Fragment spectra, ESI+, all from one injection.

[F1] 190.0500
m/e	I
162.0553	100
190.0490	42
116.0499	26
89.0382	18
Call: [M+H]+, C10H7NO3, O=C(O)c1cc(=O)c2ccccc2[nH]1, Kynurenic acid [level 2]. Eluted at 7.2 min.
Peak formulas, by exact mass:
- 89.0382 C7H5+
- 116.0499 C8H6N+ (loss of C2H2O3)
- 162.0553 C9H8NO2+ (loss of CO)
- 190.0490 C10H8NO3+ precursor

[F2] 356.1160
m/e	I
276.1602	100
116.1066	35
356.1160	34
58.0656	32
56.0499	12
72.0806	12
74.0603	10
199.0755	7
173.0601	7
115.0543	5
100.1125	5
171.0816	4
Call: Level 2: 4-Hydroxypropanolol-sulfate | C16H21NO6S | [M+H]+ | CC(C)NCC(O)COc1ccc(OS(=O)(=O)O)c2ccccc12. Eluted at 7.3 min.
Peak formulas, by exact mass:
- 56.0499 C3H6N+
- 58.0656 C3H8N+
- 72.0806 C4H10N+ (*CNC(C)C)
- 74.0603 C3H8NO+
- 100.1125 C6H14N+
- 116.1066 C6H14NO+ (*CC(O)CNC(C)C)
- 173.0601 C11H9O2+
- 199.0755 C13H11O2+
- 276.1602 C16H22NO3+ (*Oc1ccc(OCC(O)CNC(C)C)c2ccccc12)
- 356.1160 C16H22NO6S+ precursor

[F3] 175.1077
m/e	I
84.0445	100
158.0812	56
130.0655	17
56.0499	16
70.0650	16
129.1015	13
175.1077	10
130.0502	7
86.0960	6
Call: Tentative: Theanine (C7H14N2O3, [M+H]+), CCNC(=O)CCC(N)C(=O)O, or a close isomer. The spectrum does not separate it from N-Alpha-Acetyl-Ornithine (CC(=O)NC(CCCN)C(=O)O). Eluted at 7.4 min.
Peak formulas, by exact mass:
- 56.0499 C3H6N+
- 84.0445 C4H6NO+ (loss of C3H9NO2)
- 129.1015 C6H13N2O+ (loss of CH2O2)
- 130.0502 C5H8NO3+ (loss of C2H7N)
- 158.0812 C7H12NO3+ (loss of NH3)
- 175.1077 C7H15N2O3+ precursor

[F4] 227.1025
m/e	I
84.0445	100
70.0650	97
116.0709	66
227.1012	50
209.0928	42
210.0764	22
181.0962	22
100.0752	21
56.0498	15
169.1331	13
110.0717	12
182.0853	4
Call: C10H14N2O4, [M+H]+: PyroGlu-Pro or an isomer (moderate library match). C1CCC(C(=O)O)N1C(=O)C1CCC(=O)N1. Eluted at 7.7 min.
Peak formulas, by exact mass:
- 56.0498 C3H6N+
- 70.0650 C4H8N+
- 84.0445 C4H6NO+
- 116.0709 C5H10NO2+
- 181.0962 C9H13N2O2+ (loss of CH2O2)
- 209.0928 C10H13N2O3+ (loss of H2O)
- 227.1012 C10H15N2O4+ precursor

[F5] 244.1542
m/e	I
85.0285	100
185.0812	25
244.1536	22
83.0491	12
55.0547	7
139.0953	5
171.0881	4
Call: CAR 5:1, C12H22NO4, [M]+ (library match). Double-bond position and branching are not determined. Eluted at 7.7 min.
Peak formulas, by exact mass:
- 55.0547 C4H7+
- 83.0491 C5H7O+
- 85.0285 C4H5O2+
- 185.0812 C9H13O4+ (loss of C3H9N)
- 244.1536 C12H22NO4+ precursor

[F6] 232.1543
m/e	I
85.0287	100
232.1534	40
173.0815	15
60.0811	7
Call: C11H22NO4, seen as [M]+: CAR 4:0. Eluted at 8.0 min.
Peak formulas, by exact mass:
- 60.0811 C3H10N+
- 85.0287 C4H5O2+
- 173.0815 C8H13O4+ (loss of C3H9N)
- 232.1534 C11H22NO4+ precursor

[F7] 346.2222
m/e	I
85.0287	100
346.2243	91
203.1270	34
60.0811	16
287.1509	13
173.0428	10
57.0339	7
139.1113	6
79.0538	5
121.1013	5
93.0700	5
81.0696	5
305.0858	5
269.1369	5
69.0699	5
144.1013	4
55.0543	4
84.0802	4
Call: [M+H]+ of CAR 10:1;O2, C17H31NO6 (rule-based lipid annotation). Only the carbons, unsaturation and extra oxygens of the chain are known. Eluted at 8.1 min.
Peak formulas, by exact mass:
- 55.0543 C4H7+
- 57.0339 C3H5O+
- 60.0811 C3H10N+
- 69.0699 C5H9+
- 79.0538 C6H7+
- 81.0696 C6H9+
- 84.0802 C5H10N+
- 85.0287 C4H5O2+
- 93.0700 C7H9+
- 121.1013 C9H13+
- 139.1113 C9H15O+
- 144.1013 C7H14NO2+
- 203.1270 C10H19O4+
- 346.2243 C17H32NO6+ precursor

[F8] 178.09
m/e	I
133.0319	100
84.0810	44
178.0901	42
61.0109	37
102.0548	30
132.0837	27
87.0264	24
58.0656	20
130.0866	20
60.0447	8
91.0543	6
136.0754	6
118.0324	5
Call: Level 3: C7H15NO2S | [M+H]+ | CSCCC(NCC)C(=O)O or isomer. Eluted at 8.1 min.
Peak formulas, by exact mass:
- 61.0109 C2H5S+
- 84.0810 C5H10N+ (loss of C2H6O2S)
- 87.0264 C4H7S+ (loss of C3H9NO2)
- 102.0548 C4H8NO2+ (loss of C3H8S)
- 130.0866 C6H12NO2+ (loss of CH4S)
- 132.0837 C6H14NS+ (loss of CH2O2)
- 133.0319 C5H9O2S+ (loss of C2H7N)
- 178.0901 C7H16NO2S+ precursor

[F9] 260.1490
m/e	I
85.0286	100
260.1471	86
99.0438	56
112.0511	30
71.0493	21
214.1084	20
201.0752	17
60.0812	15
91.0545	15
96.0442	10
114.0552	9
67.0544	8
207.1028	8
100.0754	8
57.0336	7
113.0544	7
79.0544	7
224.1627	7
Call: acylcarnitine; CAR 5:1;O; C12H21NO5; [M+H]+. Eluted at 8.5 min.
Peak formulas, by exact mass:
- 57.0336 C3H5O+
- 60.0812 C3H10N+
- 67.0544 C5H7+
- 71.0493 C4H7O+
- 79.0544 C6H7+
- 85.0286 C4H5O2+
- 91.0545 C7H7+
- 96.0442 C5H6NO+
- 99.0438 C5H7O2+
- 100.0754 C5H10NO+
- 201.0752 C9H13O5+ (loss of C3H9N)
- 260.1471 C12H22NO5+ precursor

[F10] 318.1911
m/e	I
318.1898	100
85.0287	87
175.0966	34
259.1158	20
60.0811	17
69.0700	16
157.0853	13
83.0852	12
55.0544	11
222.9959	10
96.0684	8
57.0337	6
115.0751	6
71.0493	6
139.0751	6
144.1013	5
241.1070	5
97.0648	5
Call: Fragments are those of a acylcarnitine. Mass fits CAR 8:1;O2, C15H27NO6, as [M+H]+. Eluted at 8.7 min.
Peak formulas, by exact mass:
- 55.0544 C4H7+
- 57.0337 C3H5O+
- 60.0811 C3H10N+
- 69.0700 C5H9+
- 71.0493 C4H7O+
- 83.0852 C6H11+
- 85.0287 C4H5O2+
- 97.0648 C6H9O+
- 115.0751 C6H11O2+
- 139.0751 C8H11O2+
- 144.1013 C7H14NO2+
- 157.0853 C8H13O3+
- 175.0966 C8H15O4+
- 241.1070 C12H17O5+ (loss of C3H11NO)
- 318.1898 C15H28NO6+ precursor

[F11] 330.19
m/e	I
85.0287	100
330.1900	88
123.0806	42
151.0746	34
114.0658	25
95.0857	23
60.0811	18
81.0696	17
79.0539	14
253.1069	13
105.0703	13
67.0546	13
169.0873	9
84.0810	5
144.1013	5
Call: Fragments are those of a acylcarnitine. Mass fits CAR 9:2;O2, C16H27NO6, as [M+H]+. Eluted at 9.1 min.
Peak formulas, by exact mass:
- 60.0811 C3H10N+
- 67.0546 C5H7+
- 79.0539 C6H7+
- 81.0696 C6H9+
- 84.0810 C5H10N+
- 85.0287 C4H5O2+
- 95.0857 C7H11+
- 105.0703 C8H9+
- 123.0806 C8H11O+
- 144.1013 C7H14NO2+
- 151.0746 C9H11O2+
- 253.1069 C13H17O5+ (loss of C3H11NO)
- 330.1900 C16H28NO6+ precursor

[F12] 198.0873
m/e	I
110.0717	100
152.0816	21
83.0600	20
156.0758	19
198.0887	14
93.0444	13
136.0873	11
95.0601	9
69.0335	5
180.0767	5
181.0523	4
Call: C8H11N3O3, seen as [M+H]+. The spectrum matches N-Acetylhistidine, CC(=O)NC(Cc1cnc[nH]1)C(=O)O (MSI level 2). Eluted at 9.1 min.
Peak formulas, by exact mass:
- 83.0600 C4H7N2+ (*Cc1cnc[nH]1)
- 93.0444 C5H5N2+
- 95.0601 C5H7N2+
- 110.0717 C5H8N3+ histidine immonium
- 152.0816 C7H10N3O+ (loss of CH2O2)
- 156.0758 C6H10N3O2+ (loss of C2H2O)
- 180.0767 C8H10N3O2+ (loss of H2O)
- 198.0887 C8H12N3O3+ precursor

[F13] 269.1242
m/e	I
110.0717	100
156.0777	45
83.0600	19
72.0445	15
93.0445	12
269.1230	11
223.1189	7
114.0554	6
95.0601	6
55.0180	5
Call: [M+H]+, C11H16N4O4, CC(=O)NCCC(=O)NC(Cc1cnc[nH]1)C(=O)O, N-Acetyl-L-carnosine [level 2]. Eluted at 9.2 min.
Peak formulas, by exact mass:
- 55.0180 C3H3O+
- 72.0445 C3H6NO+
- 83.0600 C4H7N2+ (*Cc1cnc[nH]1)
- 93.0445 C5H5N2+
- 95.0601 C5H7N2+
- 110.0717 C5H8N3+ histidine immonium
- 114.0554 C5H8NO2+ (*C(=O)CCNC(C)=O)
- 156.0777 C6H10N3O2+ (*NC(Cc1cnc[nH]1)C(=O)O)
- 223.1189 C10H15N4O2+ (loss of CH2O2)
- 269.1230 C11H17N4O4+ precursor

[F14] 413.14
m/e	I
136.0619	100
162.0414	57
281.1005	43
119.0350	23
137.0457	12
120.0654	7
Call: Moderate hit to N6-Threonylcarbamoyladenosine, CC(O)C(NC(=O)Nc1ncnc2c1ncn2C1OC(CO)C(O)C1O)C(=O)O; C15H20N6O8 as [M+H]+. The formula is firmer than the structure. Eluted at 9.2 min.
Peak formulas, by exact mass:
- 119.0350 C5H3N4+
- 120.0654 C4H10NO3+
- 136.0619 C5H6N5+
- 162.0414 C6H4N5O+
- 281.1005 C12H15N3O5+•

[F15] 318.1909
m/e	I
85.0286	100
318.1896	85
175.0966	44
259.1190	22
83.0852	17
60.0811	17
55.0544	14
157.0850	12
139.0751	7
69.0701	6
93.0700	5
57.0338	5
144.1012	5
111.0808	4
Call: [M+H]+, C15H27NO6, C[N+](C)(C)C(CCC(=O)[O-])OC(=O)CCCCCCC(=O)O, Suberoyl-L-carnitine [level 2]. Eluted at 9.3 min.
Peak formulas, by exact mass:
- 60.0811 C3H10N+ protonated trimethylamine
- 69.0701 C5H9+
- 83.0852 C6H11+
- 85.0286 C4H5O2+
- 111.0808 C7H11O+
- 139.0751 C8H11O2+
- 144.1012 C7H14NO2+ (*C(CCC(=O)[O-])[N+](C)(C)C)
- 157.0850 C8H13O3+ (*C(=O)CCCCCCC(=O)O)
- 175.0966 C8H15O4+ (*OC(=O)CCCCCCC(=O)O)
- 318.1896 C15H28NO6+ precursor

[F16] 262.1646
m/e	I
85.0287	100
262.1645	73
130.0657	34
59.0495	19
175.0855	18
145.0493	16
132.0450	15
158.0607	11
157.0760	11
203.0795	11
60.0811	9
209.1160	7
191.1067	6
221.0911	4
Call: Lipid: CAR 5:0;O (C12H23NO5, [M+H]+). Eluted at 9.4 min.
Peak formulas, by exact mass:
- 59.0495 C3H7O+
- 60.0811 C3H10N+
- 85.0287 C4H5O2+
- 130.0657 C9H8N+
- 132.0450 C8H6NO+
- 145.0493 C6H9O4+
- 191.1067 C12H15O2+ (loss of H9NO3)
- 262.1645 C12H24NO5+ precursor

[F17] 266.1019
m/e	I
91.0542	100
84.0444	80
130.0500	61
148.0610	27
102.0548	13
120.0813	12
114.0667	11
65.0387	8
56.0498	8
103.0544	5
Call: Level 2: N-Phenylacetylglutamic acid | C13H15NO5 | [M+H]+ | O=C(O)CCC(NC(=O)Cc1ccccc1)C(=O)O. Eluted at 9.6 min.
Peak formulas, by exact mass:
- 56.0498 C3H6N+
- 84.0444 C4H6NO+
- 91.0542 C7H7+ benzyl/tropylium
- 102.0548 C4H8NO2+
- 130.0500 C5H8NO3+
- 148.0610 C5H10NO4+ (*NC(CCC(=O)O)C(=O)O)

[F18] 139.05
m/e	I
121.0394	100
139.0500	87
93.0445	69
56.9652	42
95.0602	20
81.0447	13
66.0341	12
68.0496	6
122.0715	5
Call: C6H6N2O2, seen as [M+H]+. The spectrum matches Urocanic acid, O=C(O)C=Cc1cnc[nH]1 (MSI level 2). Eluted at 9.8 min.
Peak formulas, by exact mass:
- 66.0341 C4H4N+ (loss of C2H3NO2)
- 68.0496 C4H6N+ (loss of C2HNO2)
- 93.0445 C5H5N2+ (loss of CH2O2)
- 95.0602 C5H7N2+ (loss of CO2)
- 121.0394 C6H5N2O+ (loss of H2O)
- 139.0500 C6H7N2O2+ precursor

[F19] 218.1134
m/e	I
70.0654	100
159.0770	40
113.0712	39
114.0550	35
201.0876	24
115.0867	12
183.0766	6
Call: Level 2: Acetylcitrulline | C8H15N3O4 | [M+H]+ | CC(=O)NC(CCCNC(N)=O)C(=O)O. Eluted at 9.8 min.
Peak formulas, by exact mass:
- 70.0654 C4H8N+
- 113.0712 C5H9N2O+
- 114.0550 C5H8NO2+
- 115.0867 C5H11N2O+
- 159.0770 C6H11N2O3+ (*C(CCCNC(N)=O)C(=O)O)
- 183.0766 C8H11N2O3+ (loss of H2O + NH3)
- 201.0876 C8H13N2O4+ (loss of NH3)

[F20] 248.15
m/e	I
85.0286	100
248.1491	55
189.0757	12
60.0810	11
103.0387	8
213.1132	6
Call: CAR 4:0;O, C11H21NO5, [M+H]+; acylcarnitine by its class-specific fragments. Eluted at 9.8 min.
Peak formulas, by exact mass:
- 60.0810 C3H10N+
- 85.0286 C4H5O2+
- 103.0387 C4H7O3+
- 189.0757 C8H13O5+ (loss of C3H9N)
- 248.1491 C11H22NO5+ precursor

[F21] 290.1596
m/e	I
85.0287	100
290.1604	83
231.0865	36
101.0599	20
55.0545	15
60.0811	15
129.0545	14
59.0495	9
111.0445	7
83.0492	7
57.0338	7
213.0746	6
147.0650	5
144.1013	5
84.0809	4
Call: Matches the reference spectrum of CAR 6:1;O2: C13H23NO6, ion [M+H]+. Eluted at 10.1 min.
Peak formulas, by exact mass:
- 55.0545 C4H7+
- 57.0338 C3H5O+
- 59.0495 C3H7O+
- 60.0811 C3H10N+
- 83.0492 C5H7O+
- 85.0287 C4H5O2+
- 101.0599 C5H9O2+
- 129.0545 C6H9O3+
- 144.1013 C7H14NO2+
- 231.0865 C10H15O6+ (loss of C3H9N)
- 290.1604 C13H24NO6+ precursor

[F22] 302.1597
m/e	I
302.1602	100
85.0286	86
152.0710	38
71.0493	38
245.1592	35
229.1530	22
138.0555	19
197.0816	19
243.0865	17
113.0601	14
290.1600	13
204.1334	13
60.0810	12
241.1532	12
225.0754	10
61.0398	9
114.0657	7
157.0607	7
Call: Fragments are those of a acylcarnitine. Mass fits CAR 7:2;O2, C14H23NO6, as [M+H]+. Eluted at 10.1 min.
Peak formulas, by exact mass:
- 60.0810 C3H10N+
- 71.0493 C4H7O+
- 85.0286 C4H5O2+
- 113.0601 C6H9O2+
- 138.0555 C7H8NO2+
- 152.0710 C8H10NO2+
- 197.0816 C10H13O4+
- 225.0754 C11H13O5+ (loss of C3H11NO)
- 243.0865 C11H15O6+ (loss of C3H9N)
- 302.1602 C14H24NO6+ precursor

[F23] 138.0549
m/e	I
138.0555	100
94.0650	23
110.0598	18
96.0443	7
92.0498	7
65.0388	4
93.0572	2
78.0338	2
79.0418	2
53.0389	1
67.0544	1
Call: C7H7NO2, seen as [M+H]+. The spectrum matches Trigonelline, C[n+]1cccc(C(=O)[O-])c1 (MSI level 2). May be an in-source fragment of F22. Eluted at 10.1 min.
Peak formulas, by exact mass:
- 53.0389 C4H5+ (loss of C3H3NO2)
- 65.0388 C5H5+ (loss of C2H3NO2)
- 67.0544 C5H7+ (loss of C2HNO2)
- 78.0338 C5H4N+ (loss of C2H4O2)
- 92.0498 C6H6N+ (loss of CH2O2)
- 94.0650 C6H8N+ (loss of CO2)
- 96.0443 C5H6NO+ (loss of C2H2O)
- 110.0598 C6H8NO+ (loss of CO)
- 138.0555 C7H8NO2+ precursor

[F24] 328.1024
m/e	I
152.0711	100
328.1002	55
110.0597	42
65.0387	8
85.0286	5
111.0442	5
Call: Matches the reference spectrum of Acetaminophen glucuronide. Formula C14H17NO8, ion [M+H]+, structure CC(=O)Nc1ccc(OC2OC(C(=O)O)C(O)C(O)C2O)cc1. A positional isomer or stereoisomer could give the same spectrum. Eluted at 10.3 min.
Peak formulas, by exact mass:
- 65.0387 C5H5+
- 85.0286 C4H5O2+
- 110.0597 C6H8NO+
- 152.0711 C8H10NO2+
- 328.1002 C14H18NO8+ precursor

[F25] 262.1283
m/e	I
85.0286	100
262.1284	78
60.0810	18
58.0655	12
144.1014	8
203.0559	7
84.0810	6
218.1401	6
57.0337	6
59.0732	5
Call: C11H19NO6, seen as [M+H]+: CAR 4:1;O2. Only the carbons, unsaturation and extra oxygens of the chain are known. Eluted at 10.4 min.
Peak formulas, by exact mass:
- 57.0337 C3H5O+
- 60.0810 C3H10N+
- 85.0286 C4H5O2+
- 144.1014 C7H14NO2+
- 203.0559 C8H11O6+ (loss of C3H9N)
- 262.1284 C11H20NO6+ precursor

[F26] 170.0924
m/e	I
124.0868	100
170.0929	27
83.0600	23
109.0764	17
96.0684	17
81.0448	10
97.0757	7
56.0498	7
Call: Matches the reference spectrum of 3-methylhistidine. Formula C7H11N3O2, ion [M+H]+, structure Cn1cncc1CC(N)C(=O)O. Could also be alpha-Methylhistidine (CC(N)(Cc1c[nH]cn1)C(=O)O). Eluted at 10.6 min.
Peak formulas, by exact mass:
- 56.0498 C3H6N+
- 81.0448 C4H5N2+ (loss of C3H7NO2)
- 83.0600 C4H7N2+ (loss of C3H5NO2)
- 97.0757 C5H9N2+ (loss of C2H3NO2)
- 109.0764 C6H9N2+ (loss of CH3NO2)
- 124.0868 C6H10N3+ (loss of CH2O2)
- 170.0929 C7H12N3O2+ precursor

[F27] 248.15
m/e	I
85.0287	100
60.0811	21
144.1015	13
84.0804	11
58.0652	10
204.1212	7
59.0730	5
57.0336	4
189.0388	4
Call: acylcarnitine; CAR 4:0;O; C11H21NO5; [M+H]+. Only the carbons, unsaturation and extra oxygens of the chain are known. Eluted at 10.8 min.
Peak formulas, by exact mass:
- 57.0336 C3H5O+
- 58.0652 C3H8N+
- 60.0811 C3H10N+
- 84.0804 C5H10N+
- 85.0287 C4H5O2+
- 144.1015 C7H14NO2+

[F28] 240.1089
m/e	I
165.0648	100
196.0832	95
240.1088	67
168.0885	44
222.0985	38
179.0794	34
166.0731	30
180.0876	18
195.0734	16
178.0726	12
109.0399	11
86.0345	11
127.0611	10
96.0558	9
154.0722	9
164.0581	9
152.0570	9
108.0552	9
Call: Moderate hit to Dihydrobiopterin, CC(O)C(O)C1=Nc2c([nH]c(N)nc2=O)NC1; C9H13N5O3 as [M+H]+. The formula is firmer than the structure. Eluted at 10.9 min.
Peak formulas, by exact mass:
- 127.0611 C4H7N4O+
- 154.0722 C5H8N5O+ (loss of C4H6O2)
- 165.0648 C6H7N5O+•
- 166.0731 C6H8N5O+ (loss of C3H6O2)
- 168.0885 C6H10N5O+ (loss of C3H4O2)
- 178.0726 C7H8N5O+ (loss of C2H6O2)
- 179.0794 C7H9N5O+•
- 180.0876 C7H10N5O+ (loss of C2H4O2)
- 196.0832 C7H10N5O2+ (loss of C2H4O)
- 222.0985 C9H12N5O2+ (loss of H2O)
- 240.1088 C9H14N5O3+ precursor

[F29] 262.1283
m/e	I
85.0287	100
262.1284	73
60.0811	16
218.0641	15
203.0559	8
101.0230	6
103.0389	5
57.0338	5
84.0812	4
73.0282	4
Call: C11H19NO6, seen as [M+H]+: CAR 4:1;O2. Eluted at 10.9 min.
Peak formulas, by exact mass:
- 57.0338 C3H5O+
- 60.0811 C3H10N+
- 73.0282 C3H5O2+
- 85.0287 C4H5O2+
- 101.0230 C4H5O3+
- 103.0389 C4H7O3+
- 203.0559 C8H11O6+ (loss of C3H9N)
- 262.1284 C11H20NO6+ precursor

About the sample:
Species: Homo sapiens
Instrument: Q Exactive
Extract: chloroform/methanol/water (1:3:1)
Material: urine
Method: pHILIC, Q Exactive, positive mode MS/MS
Clinical group: resistant hypertension patients
Smoking: Smoker
Title: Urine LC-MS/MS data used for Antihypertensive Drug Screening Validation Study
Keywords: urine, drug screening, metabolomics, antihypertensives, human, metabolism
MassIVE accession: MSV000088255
